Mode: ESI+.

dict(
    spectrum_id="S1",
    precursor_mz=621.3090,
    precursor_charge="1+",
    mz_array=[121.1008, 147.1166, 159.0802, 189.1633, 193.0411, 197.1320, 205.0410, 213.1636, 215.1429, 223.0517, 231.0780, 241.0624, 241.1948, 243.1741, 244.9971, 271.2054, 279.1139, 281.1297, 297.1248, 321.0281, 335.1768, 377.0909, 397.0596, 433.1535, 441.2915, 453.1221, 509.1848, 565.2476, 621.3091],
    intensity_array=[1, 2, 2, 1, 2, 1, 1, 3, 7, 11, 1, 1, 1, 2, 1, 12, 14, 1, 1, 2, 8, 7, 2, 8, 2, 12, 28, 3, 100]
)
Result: Ion C33H51O7P2+, likely [M+H]+ of C33H50O7P2; structure open. Class: Benzene and substituted derivatives. (p = 0.96). Retention 748 s.
Assigned peaks: 147.1166 = C11H15+ | 159.0802 = C11H11O+ | 213.1636 = C16H21+ | 215.1429 = C15H19O+ | 223.0517 = C11H12O3P+ | 243.1741 = C17H23O+ | 271.2054 = C19H27O+ | 279.1139 = C15H20O3P+ | 297.1248 = C15H22O4P+ | 321.0281 = C11H15O7P2+ | 335.1768 = C19H28O3P+ | 377.0909 = C15H23O7P2+ | 397.0596 = C17H19O7P2+ | 433.1535 = C19H31O7P2+ | 453.1221 = C21H27O7P2+ | 509.1848 = C25H35O7P2+ | 565.2476 = C29H43O7P2+ (loss of C4H8) | 621.3091 = C33H51O7P2+ precursor
Ranked candidates for C33H50O7P2 [M+H]+: CC(C)(C)c1ccc(OP2OCC3(CO2)COP(=O)(Oc2ccc(C(C)(C)C)cc2C(C)(C)C)OC3)c(C(C)(C)C)c1: 0.30 | CC(C)(C)c1ccc(OP2(=O)OCC3(CO2)COP(=O)(c2ccc(C(C)(C)C)cc2C(C)(C)C)OC3)c(C(C)(C)C)c1 (in silico): 0.04 | something else: 0.66

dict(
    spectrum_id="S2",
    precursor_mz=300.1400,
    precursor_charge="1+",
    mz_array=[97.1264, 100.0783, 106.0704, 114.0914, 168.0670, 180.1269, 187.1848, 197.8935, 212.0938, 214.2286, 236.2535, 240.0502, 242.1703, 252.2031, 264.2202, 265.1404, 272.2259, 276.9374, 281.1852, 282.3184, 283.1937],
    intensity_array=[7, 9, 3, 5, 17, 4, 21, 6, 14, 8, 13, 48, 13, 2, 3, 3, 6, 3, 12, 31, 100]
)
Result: Unassigned. Retention 749 s.

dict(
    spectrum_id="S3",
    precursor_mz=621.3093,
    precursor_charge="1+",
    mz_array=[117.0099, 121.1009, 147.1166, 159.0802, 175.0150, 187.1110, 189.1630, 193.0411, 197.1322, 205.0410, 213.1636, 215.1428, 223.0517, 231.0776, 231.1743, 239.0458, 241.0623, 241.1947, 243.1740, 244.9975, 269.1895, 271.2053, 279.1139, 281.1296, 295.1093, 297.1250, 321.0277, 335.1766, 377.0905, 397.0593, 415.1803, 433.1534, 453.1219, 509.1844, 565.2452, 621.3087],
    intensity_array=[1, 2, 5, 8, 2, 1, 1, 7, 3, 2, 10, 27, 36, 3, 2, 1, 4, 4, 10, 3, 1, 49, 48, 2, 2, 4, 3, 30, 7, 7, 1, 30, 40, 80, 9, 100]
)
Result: Ion C33H51O7P2+, likely [M+H]+ of C33H50O7P2; structure open. Class: Benzene and substituted derivatives. (p = 0.96). Retention 761 s.
Assigned peaks: 147.1166 = C11H15+ | 159.0802 = C11H11O+ | 213.1636 = C16H21+ | 215.1428 = C15H19O+ | 223.0517 = C11H12O3P+ | 241.0623 = C11H14O4P+ | 241.1947 = C18H25+ | 243.1740 = C17H23O+ | 271.2053 = C19H27O+ | 279.1139 = C15H20O3P+ | 297.1250 = C15H22O4P+ | 321.0277 = C11H15O7P2+ | 335.1766 = C19H28O3P+ | 377.0905 = C15H23O7P2+ | 397.0593 = C17H19O7P2+ | 433.1534 = C19H31O7P2+ | 453.1219 = C21H27O7P2+ | 509.1844 = C25H35O7P2+ | 565.2452 = C29H43O7P2+ (loss of C4H8) | 621.3087 = C33H51O7P2+ precursor
Ranked candidates for C33H50O7P2 [M+H]+: CC(C)(C)c1ccc(OP2OCC3(CO2)COP(=O)(Oc2ccc(C(C)(C)C)cc2C(C)(C)C)OC3)c(C(C)(C)C)c1: 0.30 | CC(C)(C)c1ccc(OP2(=O)OCC3(CO2)COP(=O)(c2ccc(C(C)(C)C)cc2C(C)(C)C)OC3)c(C(C)(C)C)c1 (in silico): 0.04 | something else: 0.66

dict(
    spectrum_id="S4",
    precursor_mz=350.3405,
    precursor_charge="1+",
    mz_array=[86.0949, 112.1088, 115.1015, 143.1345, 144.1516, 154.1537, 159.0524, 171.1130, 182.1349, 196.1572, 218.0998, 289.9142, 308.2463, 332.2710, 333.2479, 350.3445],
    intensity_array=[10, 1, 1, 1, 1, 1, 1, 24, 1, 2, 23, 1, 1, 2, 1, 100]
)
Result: No confident match or formula. Retention 789 s.

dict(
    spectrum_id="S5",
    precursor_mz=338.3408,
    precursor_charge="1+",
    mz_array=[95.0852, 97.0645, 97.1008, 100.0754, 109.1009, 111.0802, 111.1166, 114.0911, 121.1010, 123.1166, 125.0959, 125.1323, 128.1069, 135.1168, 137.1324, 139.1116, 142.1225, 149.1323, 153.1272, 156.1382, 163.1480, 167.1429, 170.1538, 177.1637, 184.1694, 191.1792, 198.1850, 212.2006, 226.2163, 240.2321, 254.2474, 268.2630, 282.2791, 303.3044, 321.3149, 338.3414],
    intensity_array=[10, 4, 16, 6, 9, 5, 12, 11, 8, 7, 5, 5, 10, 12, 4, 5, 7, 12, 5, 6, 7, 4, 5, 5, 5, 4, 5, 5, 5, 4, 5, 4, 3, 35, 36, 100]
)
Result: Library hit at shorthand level: FA 22:1 amide | C22H43NO | [M+H]+. Class: fatty acid amide. Retention 827 s.
Assigned peaks: 97.1008 = C7H13+ | 109.1009 = C8H13+ | 111.1166 = C8H15+ | 114.0911 = C6H12NO+ | 121.1010 = C9H13+ | 123.1166 = C9H15+ | 125.1323 = C9H17+ | 128.1069 = C7H14NO+ | 135.1168 = C10H15+ | 137.1324 = C10H17+ | 139.1116 = C9H15O+ | 142.1225 = C8H16NO+ | 149.1323 = C11H17+ | 153.1272 = C10H17O+ | 156.1382 = C9H18NO+ | 163.1480 = C12H19+ | 167.1429 = C11H19O+ | 170.1538 = C10H20NO+ | 177.1637 = C13H21+ | 184.1694 = C11H22NO+ | 198.1850 = C12H24NO+ | 212.2006 = C13H26NO+ | 226.2163 = C14H28NO+ | 240.2321 = C15H30NO+ (loss of C7H14) | 254.2474 = C16H32NO+ (loss of C6H12) | 268.2630 = C17H34NO+ (loss of C5H10) | 282.2791 = C18H36NO+ (loss of C4H8) | 303.3044 = C22H39+ (loss of H2O + NH3) | 321.3149 = C22H41O+ (loss of NH3) | 338.3414 = C22H44NO+ precursor

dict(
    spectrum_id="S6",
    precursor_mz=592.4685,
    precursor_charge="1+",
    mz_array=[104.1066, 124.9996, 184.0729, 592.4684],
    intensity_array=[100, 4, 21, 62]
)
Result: [M+H]+ of LPC O-24:1, C32H66NO6P. (p = 0.94). Retention 876 s.
Assigned peaks: 104.1066 = C5H14NO+ | 124.9996 = C2H6O4P+ | 184.0729 = C5H15NO4P+ | 592.4684 = C32H67NO6P+ precursor

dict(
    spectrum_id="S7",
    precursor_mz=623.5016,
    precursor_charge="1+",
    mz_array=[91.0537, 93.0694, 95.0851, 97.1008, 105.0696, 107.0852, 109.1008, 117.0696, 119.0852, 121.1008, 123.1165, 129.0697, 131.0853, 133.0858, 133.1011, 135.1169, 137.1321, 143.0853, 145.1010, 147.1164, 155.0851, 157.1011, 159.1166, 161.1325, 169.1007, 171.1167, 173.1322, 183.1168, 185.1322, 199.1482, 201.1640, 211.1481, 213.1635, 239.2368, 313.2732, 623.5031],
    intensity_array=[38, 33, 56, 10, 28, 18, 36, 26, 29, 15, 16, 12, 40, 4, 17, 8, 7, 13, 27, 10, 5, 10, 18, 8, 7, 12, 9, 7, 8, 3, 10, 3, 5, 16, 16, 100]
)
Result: Ion C41H67O4+, likely [M+H-H2O]+ of C41H68O5; structure open. Class: Glycerolipids. (p = 0.96). Retention 880 s.
Assigned peaks: 91.0537 = C7H7+ | 93.0694 = C7H9+ | 95.0851 = C7H11+ | 97.1008 = C7H13+ | 105.0696 = C8H9+ | 107.0852 = C8H11+ | 109.1008 = C8H13+ | 117.0696 = C9H9+ | 119.0852 = C9H11+ | 121.1008 = C9H13+ | 123.1165 = C9H15+ | 129.0697 = C10H9+ | 131.0853 = C10H11+ | 133.1011 = C10H13+ | 135.1169 = C10H15+ | 137.1321 = C10H17+ | 143.0853 = C11H11+ | 145.1010 = C11H13+ | 147.1164 = C11H15+ | 155.0851 = C12H11+ | 157.1011 = C12H13+ | 159.1166 = C12H15+ | 161.1325 = C12H17+ | 169.1007 = C13H13+ | 171.1167 = C13H15+ | 173.1322 = C13H17+ | 183.1168 = C14H15+ | 185.1322 = C14H17+ | 199.1482 = C15H19+ | 201.1640 = C15H21+ | 211.1481 = C16H19+ | 213.1635 = C16H21+ | 239.2368 = C16H31O+ | 313.2732 = C19H37O3+ | 623.5031 = C41H67O4+ precursor

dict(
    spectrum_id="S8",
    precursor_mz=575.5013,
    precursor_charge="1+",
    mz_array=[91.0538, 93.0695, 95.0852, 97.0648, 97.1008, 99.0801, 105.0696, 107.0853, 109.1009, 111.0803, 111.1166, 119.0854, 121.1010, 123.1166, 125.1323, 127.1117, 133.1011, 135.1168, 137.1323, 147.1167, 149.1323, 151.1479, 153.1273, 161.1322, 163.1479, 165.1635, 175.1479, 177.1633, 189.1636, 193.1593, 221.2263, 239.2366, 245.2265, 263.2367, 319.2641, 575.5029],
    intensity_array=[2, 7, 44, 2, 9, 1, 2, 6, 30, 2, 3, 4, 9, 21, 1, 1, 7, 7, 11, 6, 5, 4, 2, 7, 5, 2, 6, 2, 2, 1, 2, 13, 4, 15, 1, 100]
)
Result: Composition C37H67O4+; not identified further. Class: Glycerolipids. (p = 0.99). Retention 916 s.
Assigned peaks: 91.0538 = C7H7+ | 93.0695 = C7H9+ | 95.0852 = C7H11+ | 97.1008 = C7H13+ | 105.0696 = C8H9+ | 107.0853 = C8H11+ | 109.1009 = C8H13+ | 111.1166 = C8H15+ | 119.0854 = C9H11+ | 121.1010 = C9H13+ | 123.1166 = C9H15+ | 133.1011 = C10H13+ | 135.1168 = C10H15+ | 137.1323 = C10H17+ | 147.1167 = C11H15+ | 149.1323 = C11H17+ | 151.1479 = C11H19+ | 153.1273 = C10H17O+ | 161.1322 = C12H17+ | 163.1479 = C12H19+ | 165.1635 = C12H21+ | 175.1479 = C13H19+ | 189.1636 = C14H21+ | 221.2263 = C16H29+ | 239.2366 = C16H31O+ | 245.2265 = C18H29+ | 263.2367 = C18H31O+ | 575.5029 = C37H67O4+ precursor

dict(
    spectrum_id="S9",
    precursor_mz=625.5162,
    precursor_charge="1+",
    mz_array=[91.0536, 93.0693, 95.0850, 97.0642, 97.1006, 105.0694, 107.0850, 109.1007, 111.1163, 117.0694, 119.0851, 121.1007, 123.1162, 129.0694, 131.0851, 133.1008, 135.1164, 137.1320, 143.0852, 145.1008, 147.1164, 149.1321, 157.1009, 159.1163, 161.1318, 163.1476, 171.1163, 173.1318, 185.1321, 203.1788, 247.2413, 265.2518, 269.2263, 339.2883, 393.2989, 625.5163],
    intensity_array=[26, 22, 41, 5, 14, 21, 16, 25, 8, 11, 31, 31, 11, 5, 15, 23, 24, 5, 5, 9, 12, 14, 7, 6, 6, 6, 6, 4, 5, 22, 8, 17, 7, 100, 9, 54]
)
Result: Ion C41H69O4+, likely [M+H-H2O]+ of C41H70O5; structure open. Class: Glycerolipids. (p = 0.98). Retention 920 s.
Assigned peaks: 91.0536 = C7H7+ | 93.0693 = C7H9+ | 95.0850 = C7H11+ | 97.0642 = C6H9O+ | 97.1006 = C7H13+ | 105.0694 = C8H9+ | 107.0850 = C8H11+ | 109.1007 = C8H13+ | 111.1163 = C8H15+ | 117.0694 = C9H9+ | 119.0851 = C9H11+ | 121.1007 = C9H13+ | 123.1162 = C9H15+ | 129.0694 = C10H9+ | 131.0851 = C10H11+ | 133.1008 = C10H13+ | 135.1164 = C10H15+ | 137.1320 = C10H17+ | 143.0852 = C11H11+ | 145.1008 = C11H13+ | 147.1164 = C11H15+ | 149.1321 = C11H17+ | 157.1009 = C12H13+ | 159.1163 = C12H15+ | 161.1318 = C12H17+ | 163.1476 = C12H19+ | 171.1163 = C13H15+ | 173.1318 = C13H17+ | 185.1321 = C14H17+ | 203.1788 = C15H23+ | 247.2413 = C18H31+ | 265.2518 = C18H33O+ | 269.2263 = C20H29+ | 339.2883 = C21H39O3+ | 393.2989 = C24H41O4+ | 625.5163 = C41H69O4+ precursor

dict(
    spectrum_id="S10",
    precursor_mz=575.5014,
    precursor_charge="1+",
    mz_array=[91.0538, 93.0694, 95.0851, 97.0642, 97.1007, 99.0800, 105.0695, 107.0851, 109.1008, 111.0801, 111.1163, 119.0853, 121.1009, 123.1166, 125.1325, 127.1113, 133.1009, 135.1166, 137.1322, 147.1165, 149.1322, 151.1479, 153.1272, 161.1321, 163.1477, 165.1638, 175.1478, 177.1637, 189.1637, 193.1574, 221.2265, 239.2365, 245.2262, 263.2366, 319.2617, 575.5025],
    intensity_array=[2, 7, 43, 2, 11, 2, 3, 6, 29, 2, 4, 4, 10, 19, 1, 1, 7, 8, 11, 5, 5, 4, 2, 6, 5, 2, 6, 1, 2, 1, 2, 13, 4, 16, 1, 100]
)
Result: Composition C37H67O4+; not identified further. Class: Glycerolipids. (p = 0.99). Retention 925 s.
Assigned peaks: 91.0538 = C7H7+ | 93.0694 = C7H9+ | 95.0851 = C7H11+ | 97.1007 = C7H13+ | 105.0695 = C8H9+ | 107.0851 = C8H11+ | 109.1008 = C8H13+ | 111.1163 = C8H15+ | 119.0853 = C9H11+ | 121.1009 = C9H13+ | 123.1166 = C9H15+ | 133.1009 = C10H13+ | 135.1166 = C10H15+ | 137.1322 = C10H17+ | 147.1165 = C11H15+ | 149.1322 = C11H17+ | 151.1479 = C11H19+ | 153.1272 = C10H17O+ | 161.1321 = C12H17+ | 163.1477 = C12H19+ | 165.1638 = C12H21+ | 175.1478 = C13H19+ | 189.1637 = C14H21+ | 239.2365 = C16H31O+ | 245.2262 = C18H29+ | 263.2366 = C18H31O+ | 575.5025 = C37H67O4+ precursor

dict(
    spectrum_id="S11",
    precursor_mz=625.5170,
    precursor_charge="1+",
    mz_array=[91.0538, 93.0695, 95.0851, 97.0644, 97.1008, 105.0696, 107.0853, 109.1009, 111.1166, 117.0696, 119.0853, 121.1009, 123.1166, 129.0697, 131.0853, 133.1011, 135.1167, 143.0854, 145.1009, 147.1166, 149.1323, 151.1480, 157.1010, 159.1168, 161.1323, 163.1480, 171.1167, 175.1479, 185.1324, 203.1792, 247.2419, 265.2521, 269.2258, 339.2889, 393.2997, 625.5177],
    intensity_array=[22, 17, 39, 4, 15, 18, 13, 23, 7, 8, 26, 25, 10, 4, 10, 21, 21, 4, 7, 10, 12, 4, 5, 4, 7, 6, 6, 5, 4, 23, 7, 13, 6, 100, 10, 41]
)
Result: Ion C41H69O4+, likely [M+H-H2O]+ of C41H70O5; structure open. Class: Glycerolipids. (p = 0.98). Retention 934 s.
Assigned peaks: 91.0538 = C7H7+ | 93.0695 = C7H9+ | 95.0851 = C7H11+ | 97.0644 = C6H9O+ | 97.1008 = C7H13+ | 105.0696 = C8H9+ | 107.0853 = C8H11+ | 109.1009 = C8H13+ | 111.1166 = C8H15+ | 117.0696 = C9H9+ | 119.0853 = C9H11+ | 121.1009 = C9H13+ | 123.1166 = C9H15+ | 131.0853 = C10H11+ | 133.1011 = C10H13+ | 135.1167 = C10H15+ | 143.0854 = C11H11+ | 145.1009 = C11H13+ | 147.1166 = C11H15+ | 149.1323 = C11H17+ | 151.1480 = C11H19+ | 157.1010 = C12H13+ | 161.1323 = C12H17+ | 163.1480 = C12H19+ | 171.1167 = C13H15+ | 175.1479 = C13H19+ | 185.1324 = C14H17+ | 203.1792 = C15H23+ | 247.2419 = C18H31+ | 265.2521 = C18H33O+ | 269.2258 = C20H29+ | 339.2889 = C21H39O3+ | 393.2997 = C24H41O4+ | 625.5177 = C41H69O4+ precursor

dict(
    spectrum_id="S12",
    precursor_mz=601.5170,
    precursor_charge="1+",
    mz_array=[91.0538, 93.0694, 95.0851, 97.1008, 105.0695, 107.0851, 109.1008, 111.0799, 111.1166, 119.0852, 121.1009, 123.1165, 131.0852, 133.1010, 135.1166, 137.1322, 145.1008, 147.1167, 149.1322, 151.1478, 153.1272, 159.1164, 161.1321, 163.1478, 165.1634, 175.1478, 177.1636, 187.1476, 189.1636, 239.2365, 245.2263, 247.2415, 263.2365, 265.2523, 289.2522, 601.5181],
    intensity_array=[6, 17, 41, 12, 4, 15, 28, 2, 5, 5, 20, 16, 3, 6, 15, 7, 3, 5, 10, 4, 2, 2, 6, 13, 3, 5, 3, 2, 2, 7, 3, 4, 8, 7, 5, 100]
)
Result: Ion C39H69O4+, likely [M+H-H2O]+ of C39H70O5; structure open. Class: Glycerolipids. (p = 0.96). Retention 951 s.
Assigned peaks: 91.0538 = C7H7+ | 93.0694 = C7H9+ | 95.0851 = C7H11+ | 97.1008 = C7H13+ | 105.0695 = C8H9+ | 107.0851 = C8H11+ | 109.1008 = C8H13+ | 111.0799 = C7H11O+ | 111.1166 = C8H15+ | 119.0852 = C9H11+ | 121.1009 = C9H13+ | 123.1165 = C9H15+ | 131.0852 = C10H11+ | 133.1010 = C10H13+ | 135.1166 = C10H15+ | 137.1322 = C10H17+ | 145.1008 = C11H13+ | 147.1167 = C11H15+ | 149.1322 = C11H17+ | 151.1478 = C11H19+ | 153.1272 = C10H17O+ | 159.1164 = C12H15+ | 161.1321 = C12H17+ | 163.1478 = C12H19+ | 165.1634 = C12H21+ | 175.1478 = C13H19+ | 177.1636 = C13H21+ | 187.1476 = C14H19+ | 189.1636 = C14H21+ | 239.2365 = C16H31O+ | 245.2263 = C18H29+ | 247.2415 = C18H31+ | 263.2365 = C18H31O+ | 265.2523 = C18H33O+ | 289.2522 = C20H33O+ | 601.5181 = C39H69O4+ precursor

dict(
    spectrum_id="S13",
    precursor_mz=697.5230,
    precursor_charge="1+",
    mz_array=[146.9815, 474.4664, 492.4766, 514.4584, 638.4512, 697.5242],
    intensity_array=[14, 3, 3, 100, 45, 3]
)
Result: [M+Na]+ of SM 32:1;O2, C37H75N2O6P. (p = 0.97). Retention 957 s.
Assigned peaks: 146.9815 = C2H5NaO4P+ | 514.4584 = C32H61NNaO2+ | 638.4512 = C34H66NNaO6P+ (loss of C3H9N) | 697.5242 = C37H75N2NaO6P+ precursor

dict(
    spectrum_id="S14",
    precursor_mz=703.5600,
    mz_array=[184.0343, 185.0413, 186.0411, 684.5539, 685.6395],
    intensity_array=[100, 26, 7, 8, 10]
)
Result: No annotation. Retention 970 s.

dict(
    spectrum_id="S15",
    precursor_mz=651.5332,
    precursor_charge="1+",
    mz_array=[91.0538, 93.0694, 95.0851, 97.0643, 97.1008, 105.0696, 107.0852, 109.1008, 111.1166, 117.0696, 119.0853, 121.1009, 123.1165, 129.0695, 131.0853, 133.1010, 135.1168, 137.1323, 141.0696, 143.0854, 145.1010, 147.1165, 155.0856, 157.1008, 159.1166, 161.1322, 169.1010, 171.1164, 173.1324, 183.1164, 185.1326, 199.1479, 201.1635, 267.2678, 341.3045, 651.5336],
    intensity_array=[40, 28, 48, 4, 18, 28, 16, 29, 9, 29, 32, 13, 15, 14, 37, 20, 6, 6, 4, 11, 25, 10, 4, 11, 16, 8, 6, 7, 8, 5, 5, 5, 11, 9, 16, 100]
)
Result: Ion C43H71O4+, likely [M+H-H2O]+ of C43H72O5; structure open. Class: Glycerolipids. (p = 0.95). Retention 1004 s.
Assigned peaks: 91.0538 = C7H7+ | 93.0694 = C7H9+ | 95.0851 = C7H11+ | 97.0643 = C6H9O+ | 97.1008 = C7H13+ | 105.0696 = C8H9+ | 107.0852 = C8H11+ | 109.1008 = C8H13+ | 111.1166 = C8H15+ | 117.0696 = C9H9+ | 119.0853 = C9H11+ | 121.1009 = C9H13+ | 123.1165 = C9H15+ | 129.0695 = C10H9+ | 131.0853 = C10H11+ | 133.1010 = C10H13+ | 135.1168 = C10H15+ | 137.1323 = C10H17+ | 141.0696 = C11H9+ | 143.0854 = C11H11+ | 145.1010 = C11H13+ | 147.1165 = C11H15+ | 155.0856 = C12H11+ | 157.1008 = C12H13+ | 159.1166 = C12H15+ | 161.1322 = C12H17+ | 169.1010 = C13H13+ | 171.1164 = C13H15+ | 173.1324 = C13H17+ | 183.1164 = C14H15+ | 185.1326 = C14H17+ | 199.1479 = C15H19+ | 201.1635 = C15H21+ | 267.2678 = C18H35O+ | 341.3045 = C21H41O3+ | 651.5336 = C43H71O4+ precursor

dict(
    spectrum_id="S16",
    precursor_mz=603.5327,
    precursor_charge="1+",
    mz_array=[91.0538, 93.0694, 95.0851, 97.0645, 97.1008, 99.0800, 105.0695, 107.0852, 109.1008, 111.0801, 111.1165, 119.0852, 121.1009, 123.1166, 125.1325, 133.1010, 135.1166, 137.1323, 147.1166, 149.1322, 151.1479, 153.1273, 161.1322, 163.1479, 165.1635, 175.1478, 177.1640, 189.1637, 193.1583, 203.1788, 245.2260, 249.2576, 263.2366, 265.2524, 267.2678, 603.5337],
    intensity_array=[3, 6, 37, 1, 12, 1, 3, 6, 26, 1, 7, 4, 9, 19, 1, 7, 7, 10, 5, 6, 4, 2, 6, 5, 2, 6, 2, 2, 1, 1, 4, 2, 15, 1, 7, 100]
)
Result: Ion C39H71O4+, likely [M+H-H2O]+ of C39H72O5; structure open. Class: Glycerolipids. (p = 0.92). Retention 1037 s.
Assigned peaks: 91.0538 = C7H7+ | 93.0694 = C7H9+ | 95.0851 = C7H11+ | 97.1008 = C7H13+ | 105.0695 = C8H9+ | 107.0852 = C8H11+ | 109.1008 = C8H13+ | 111.1165 = C8H15+ | 119.0852 = C9H11+ | 121.1009 = C9H13+ | 123.1166 = C9H15+ | 133.1010 = C10H13+ | 135.1166 = C10H15+ | 137.1323 = C10H17+ | 147.1166 = C11H15+ | 149.1322 = C11H17+ | 151.1479 = C11H19+ | 153.1273 = C10H17O+ | 161.1322 = C12H17+ | 163.1479 = C12H19+ | 165.1635 = C12H21+ | 175.1478 = C13H19+ | 177.1640 = C13H21+ | 189.1637 = C14H21+ | 245.2260 = C18H29+ | 249.2576 = C18H33+ | 263.2366 = C18H31O+ | 267.2678 = C18H35O+ | 603.5337 = C39H71O4+ precursor

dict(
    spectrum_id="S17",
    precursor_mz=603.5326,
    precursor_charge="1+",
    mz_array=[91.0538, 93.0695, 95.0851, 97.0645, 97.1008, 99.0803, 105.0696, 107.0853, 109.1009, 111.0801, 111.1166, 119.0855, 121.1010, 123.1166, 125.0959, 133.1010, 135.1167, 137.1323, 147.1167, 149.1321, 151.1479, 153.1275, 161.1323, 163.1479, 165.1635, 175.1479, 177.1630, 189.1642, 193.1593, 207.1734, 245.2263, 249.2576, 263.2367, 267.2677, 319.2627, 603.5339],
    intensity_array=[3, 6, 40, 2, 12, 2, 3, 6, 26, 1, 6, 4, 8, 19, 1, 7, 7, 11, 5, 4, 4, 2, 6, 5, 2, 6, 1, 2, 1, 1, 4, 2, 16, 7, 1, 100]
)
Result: Ion C39H71O4+, likely [M+H-H2O]+ of C39H72O5; structure open. Class: Glycerolipids. (p = 0.92). Retention 1046 s.
Assigned peaks: 91.0538 = C7H7+ | 93.0695 = C7H9+ | 95.0851 = C7H11+ | 97.0645 = C6H9O+ | 97.1008 = C7H13+ | 105.0696 = C8H9+ | 107.0853 = C8H11+ | 109.1009 = C8H13+ | 111.1166 = C8H15+ | 119.0855 = C9H11+ | 121.1010 = C9H13+ | 123.1166 = C9H15+ | 133.1010 = C10H13+ | 135.1167 = C10H15+ | 137.1323 = C10H17+ | 147.1167 = C11H15+ | 149.1321 = C11H17+ | 151.1479 = C11H19+ | 153.1275 = C10H17O+ | 161.1323 = C12H17+ | 163.1479 = C12H19+ | 165.1635 = C12H21+ | 175.1479 = C13H19+ | 189.1642 = C14H21+ | 245.2263 = C18H29+ | 249.2576 = C18H33+ | 263.2367 = C18H31O+ | 267.2677 = C18H35O+ | 603.5339 = C39H71O4+ precursor

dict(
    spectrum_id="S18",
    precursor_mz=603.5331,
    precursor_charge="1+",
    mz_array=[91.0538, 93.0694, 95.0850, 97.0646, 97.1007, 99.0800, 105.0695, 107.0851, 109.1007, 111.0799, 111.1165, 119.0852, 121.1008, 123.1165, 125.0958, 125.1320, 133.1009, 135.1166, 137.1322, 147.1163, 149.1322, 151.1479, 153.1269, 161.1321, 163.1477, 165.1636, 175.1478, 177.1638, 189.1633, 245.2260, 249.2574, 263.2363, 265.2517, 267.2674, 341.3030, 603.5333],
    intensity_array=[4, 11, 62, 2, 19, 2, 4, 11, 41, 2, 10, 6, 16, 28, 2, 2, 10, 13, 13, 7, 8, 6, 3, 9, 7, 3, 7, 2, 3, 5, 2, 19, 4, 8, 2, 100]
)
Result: Ion C39H71O4+, likely [M+H-H2O]+ of C39H72O5; structure open. Class: Glycerolipids. (p = 0.92). Retention 1057 s.
Assigned peaks: 91.0538 = C7H7+ | 93.0694 = C7H9+ | 95.0850 = C7H11+ | 97.1007 = C7H13+ | 105.0695 = C8H9+ | 107.0851 = C8H11+ | 109.1007 = C8H13+ | 111.1165 = C8H15+ | 119.0852 = C9H11+ | 121.1008 = C9H13+ | 123.1165 = C9H15+ | 133.1009 = C10H13+ | 135.1166 = C10H15+ | 137.1322 = C10H17+ | 147.1163 = C11H15+ | 149.1322 = C11H17+ | 151.1479 = C11H19+ | 153.1269 = C10H17O+ | 161.1321 = C12H17+ | 163.1477 = C12H19+ | 165.1636 = C12H21+ | 175.1478 = C13H19+ | 189.1633 = C14H21+ | 245.2260 = C18H29+ | 263.2363 = C18H31O+ | 265.2517 = C18H33O+ | 267.2674 = C18H35O+ | 603.5333 = C39H71O4+ precursor

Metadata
Source: Homo sapiens
Instrument: LTQ Velos ETD
Preparation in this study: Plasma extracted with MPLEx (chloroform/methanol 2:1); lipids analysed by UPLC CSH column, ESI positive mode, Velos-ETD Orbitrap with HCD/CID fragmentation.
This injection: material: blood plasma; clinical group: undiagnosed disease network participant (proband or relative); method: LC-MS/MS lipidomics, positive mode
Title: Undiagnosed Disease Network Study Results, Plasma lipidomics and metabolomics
